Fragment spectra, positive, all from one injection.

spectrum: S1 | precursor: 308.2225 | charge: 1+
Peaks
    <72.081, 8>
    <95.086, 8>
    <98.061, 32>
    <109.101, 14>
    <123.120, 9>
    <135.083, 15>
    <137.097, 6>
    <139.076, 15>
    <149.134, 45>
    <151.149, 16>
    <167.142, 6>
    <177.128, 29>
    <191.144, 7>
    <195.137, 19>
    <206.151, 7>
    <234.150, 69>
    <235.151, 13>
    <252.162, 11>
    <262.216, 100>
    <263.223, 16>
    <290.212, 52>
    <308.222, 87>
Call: Composition C18H30NO3+; not identified further. It comes off at 5.5 min.
Peaks:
72.081 = C4H10N+
95.086 = C7H11+
98.061 = C5H8NO+
109.101 = C8H13+
137.097 = C9H13O+
139.076 = C8H11O2+
149.134 = C11H17+
151.149 = C11H19+
177.128 = C12H17O+
191.144 = C13H19O+
234.150 = C14H20NO2+ loss of C4H10O
252.162 = C14H22NO3+ loss of C4H8
262.216 = C17H28NO+ loss of CH2O2
290.212 = C18H28NO2+ loss of H2O
308.222 = precursor

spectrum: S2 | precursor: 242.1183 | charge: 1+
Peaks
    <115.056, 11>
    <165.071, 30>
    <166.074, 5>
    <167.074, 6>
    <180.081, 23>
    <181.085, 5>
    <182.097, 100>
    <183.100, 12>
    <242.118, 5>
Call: C15H16NO2+; most likely C15H15NO2 as [M+H]+. No structure assigned. It comes off at 4.6 min.
Peaks:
165.071 = C13H9+ loss of C2H7NO2
180.081 = C13H10N+ loss of C2H6O2
182.097 = C13H12N+ loss of C2H4O2
242.118 = precursor

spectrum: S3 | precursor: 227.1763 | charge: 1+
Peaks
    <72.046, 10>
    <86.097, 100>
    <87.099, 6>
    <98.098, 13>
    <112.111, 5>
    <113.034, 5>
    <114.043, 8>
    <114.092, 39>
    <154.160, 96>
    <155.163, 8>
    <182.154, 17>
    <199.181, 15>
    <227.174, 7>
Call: Composition C12H23N2O2+; not identified further. It comes off at 3.9 min.
Peaks:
86.097 = C5H12N+
98.098 = C6H12N+
114.092 = C6H12NO+
154.160 = C10H20N+ loss of C2H3NO2
182.154 = C11H20NO+ loss of CH3NO
199.181 = C11H23N2O+ loss of CO
227.174 = precursor

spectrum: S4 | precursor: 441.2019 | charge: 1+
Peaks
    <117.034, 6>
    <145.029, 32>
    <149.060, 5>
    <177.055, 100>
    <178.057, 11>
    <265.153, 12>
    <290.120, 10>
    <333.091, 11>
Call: Level 3: C24H28N2O6 | [M+H]+ | Diferuloyl putrescine or isomer | COc1cc(C=CC(=O)NCCCCNC(=O)C=Cc2ccc(O)c(OC)c2)ccc1O. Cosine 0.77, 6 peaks. It comes off at 4.1 min.
Peaks:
117.034 = C8H5O+
145.029 = C9H5O2+
149.060 = C9H9O2+
177.055 = C10H9O3+

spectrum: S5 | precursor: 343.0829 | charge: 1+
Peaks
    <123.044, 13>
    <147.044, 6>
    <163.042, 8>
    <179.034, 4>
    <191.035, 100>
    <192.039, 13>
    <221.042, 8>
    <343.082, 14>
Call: C18H15O7+; most likely C18H14O7 as [M+H]+. No structure assigned. It comes off at 3.7 min.
Structure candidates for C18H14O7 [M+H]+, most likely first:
O=c1ccc2c(O)cc3c(c2o1)CC(O)C(c1ccc(O)c(O)c1)O3 (14%)
Phyllocoumarin, O=c1ccc2c3c(c(O)cc2o1)CC(O)C(c1ccc(O)c(O)c1)O3 (10%)
not listed (76%)
Peaks:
123.044 = C7H7O2+
147.044 = C9H7O2+
179.034 = C9H7O4+
191.035 = C10H7O4+
343.082 = precursor

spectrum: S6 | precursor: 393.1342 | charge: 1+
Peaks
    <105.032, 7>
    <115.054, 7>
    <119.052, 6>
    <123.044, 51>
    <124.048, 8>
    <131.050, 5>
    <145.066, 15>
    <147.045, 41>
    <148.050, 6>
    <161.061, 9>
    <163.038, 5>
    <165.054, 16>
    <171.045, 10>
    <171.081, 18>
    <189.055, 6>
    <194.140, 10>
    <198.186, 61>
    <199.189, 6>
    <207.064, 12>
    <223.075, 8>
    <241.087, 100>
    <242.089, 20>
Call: C23H21O6+; most likely C23H20O6 as [M+H]+. No structure assigned. It comes off at 4.6 min.
Structure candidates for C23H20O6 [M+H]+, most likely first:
Oc1ccc(C2Oc3c(C=Cc4ccccc4)c(O)cc(O)c3CC2O)cc1O (in silico) (17%)
not listed (83%)
Peaks:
115.054 = C9H7+
123.044 = C7H7O2+
131.050 = C9H7O+
145.066 = C10H9O+
147.045 = C9H7O2+
161.061 = C10H9O2+
171.045 = C11H7O2+
171.081 = C12H11O+
189.055 = C11H9O3+
241.087 = C15H13O3+

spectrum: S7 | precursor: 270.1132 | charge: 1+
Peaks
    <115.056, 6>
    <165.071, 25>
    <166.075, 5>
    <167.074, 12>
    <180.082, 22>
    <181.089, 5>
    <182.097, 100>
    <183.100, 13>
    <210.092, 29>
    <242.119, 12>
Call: C16H16NO3+; most likely C16H15NO3 as [M+H]+. No structure assigned. It comes off at 4.6 min.
Peaks:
115.056 = C9H7+
165.071 = C13H9+
167.074 = C12H9N+•
180.082 = C13H10N+ loss of C3H6O3
182.097 = C13H12N+ loss of C3H4O3
210.092 = C14H12NO+ loss of C2H4O2
242.119 = C15H16NO2+ loss of CO

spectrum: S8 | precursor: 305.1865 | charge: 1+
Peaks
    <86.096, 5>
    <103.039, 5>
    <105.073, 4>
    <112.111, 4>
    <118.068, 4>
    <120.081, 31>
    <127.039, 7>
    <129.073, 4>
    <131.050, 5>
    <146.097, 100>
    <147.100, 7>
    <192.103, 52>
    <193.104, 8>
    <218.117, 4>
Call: C17H25N2O3+; most likely C17H24N2O3 as [M+H]+. No structure assigned. It comes off at 3.8 min.
Structure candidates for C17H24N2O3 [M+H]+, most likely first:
CC(NC(Cc1ccccc1)C(=O)O)C(=O)NC1CCCC1 (in silico) (18%)
not listed (82%)
Peaks:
103.039 = C4H7O3+
120.081 = C8H10N+
127.039 = C6H7O3+
131.050 = C9H7O+
146.097 = C10H12N+
192.103 = C11H14NO2+

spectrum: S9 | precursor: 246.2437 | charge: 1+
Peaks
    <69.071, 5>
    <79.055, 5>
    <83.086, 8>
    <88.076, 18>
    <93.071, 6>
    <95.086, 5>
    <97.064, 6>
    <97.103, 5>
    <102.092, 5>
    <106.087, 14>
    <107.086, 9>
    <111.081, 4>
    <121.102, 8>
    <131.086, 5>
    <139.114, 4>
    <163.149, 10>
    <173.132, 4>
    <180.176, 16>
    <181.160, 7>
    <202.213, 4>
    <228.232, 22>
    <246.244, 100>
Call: Composition C14H32NO2+; not identified further. It comes off at 4.7 min.
Peaks:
69.071 = C5H9+
79.055 = C6H7+
83.086 = C6H11+
93.071 = C7H9+
95.086 = C7H11+
97.103 = C7H13+
107.086 = C8H11+
111.081 = C7H11O+
121.102 = C9H13+
180.176 = C12H22N+ loss of C2H10O2
228.232 = C14H30NO+ loss of H2O
246.244 = precursor

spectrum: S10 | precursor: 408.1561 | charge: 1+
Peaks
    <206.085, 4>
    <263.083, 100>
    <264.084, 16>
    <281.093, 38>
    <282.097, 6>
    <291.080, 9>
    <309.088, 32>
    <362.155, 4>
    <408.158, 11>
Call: C22H22N3O5+; most likely C22H21N3O5 as [M+H]+. No structure assigned. It comes off at 5.2 min.
Structure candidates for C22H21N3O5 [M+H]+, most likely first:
CC(C)C(NC(=O)c1cc2c([nH]c3ccccc32)c(-c2ccc(CO)o2)n1)C(=O)O (in silico) (23%)
not listed (77%)
Peaks:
263.083 = C16H11N2O2+
281.093 = C16H13N2O3+
309.088 = C17H13N2O4+ loss of C5H9NO
408.158 = precursor

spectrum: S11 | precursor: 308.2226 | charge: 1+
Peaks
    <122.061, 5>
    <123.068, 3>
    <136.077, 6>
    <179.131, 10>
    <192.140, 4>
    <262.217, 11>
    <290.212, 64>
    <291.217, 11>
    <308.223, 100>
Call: C18H30NO3+; most likely C18H29NO3 as [M+H]+. No structure assigned. Class: Pyridines and derivatives. It comes off at 4.3 min.
Peaks:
122.061 = C7H8NO+
136.077 = C8H10NO+
179.131 = C11H17NO+•
192.140 = C12H18NO+
262.217 = C17H28NO+ loss of CH2O2
290.212 = C18H28NO2+ loss of H2O
308.223 = precursor

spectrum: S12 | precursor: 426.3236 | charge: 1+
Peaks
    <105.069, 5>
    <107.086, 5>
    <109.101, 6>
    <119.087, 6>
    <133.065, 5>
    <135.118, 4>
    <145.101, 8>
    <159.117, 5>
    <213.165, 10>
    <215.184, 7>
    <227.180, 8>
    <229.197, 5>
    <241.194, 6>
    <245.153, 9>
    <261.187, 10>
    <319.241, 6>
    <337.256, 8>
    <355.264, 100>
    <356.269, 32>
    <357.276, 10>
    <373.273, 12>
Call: [M+NH4]+ of C24H40O5: cholic acid, CC(CCC(=O)O)C1CCC2C3C(O)CC4CC(O)CCC4(C)C3CC(O)C12C, or an isomer much like it. It comes off at 5.4 min.
Structure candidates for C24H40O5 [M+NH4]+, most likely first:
cholic acid, CC(CCC(=O)O)C1CCC2C3C(O)CC4CC(O)CCC4(C)C3CC(O)C12C (44%)
Muricholic acid, CC(CCC(=O)O)C1CCC2C3C(O)C(O)C4CC(O)CCC4(C)C3CCC12C (10%)
CC(CCC(=O)O)C1C(O)CC2C3C(O)CC4CCCCC4(C)C3CC(O)C21C (7%)
CC(CCC(=O)O)C1CC(O)C2C3CCC4CC(O)CCC4(C)C3C(O)CC12C (5%)
1,3,12-Trihydroxycholan-24-oic acid, CC(CCC(=O)O)C1CCC2C3CCC4CC(O)CC(O)C4(C)C3CC(O)C12C (4%)
not listed (30%)
Peaks:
107.086 = C8H11+
109.101 = C8H13+
119.087 = C9H11+
133.065 = C9H9O+
135.118 = C10H15+
145.101 = C11H13+
159.117 = C12H15+
213.165 = C16H21+
227.180 = C17H23+
229.197 = C17H25+
337.256 = C24H33O+ loss of H11NO4
355.264 = C24H35O2+ loss of H9NO3
373.273 = C24H37O3+ loss of 2 H2O + NH3

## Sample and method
Source given for the study: food metagenome
MS platform: maXis
Study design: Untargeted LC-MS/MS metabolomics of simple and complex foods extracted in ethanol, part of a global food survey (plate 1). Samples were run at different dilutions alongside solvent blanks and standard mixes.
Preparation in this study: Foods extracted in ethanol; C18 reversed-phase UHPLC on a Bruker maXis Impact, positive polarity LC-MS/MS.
This injection: material: food; dose: 1x dilution; extract: ethanol; method: C18 RP-UHPLC, positive mode, maXis Impact
Dataset: FOOD Project - Plate 1
Repository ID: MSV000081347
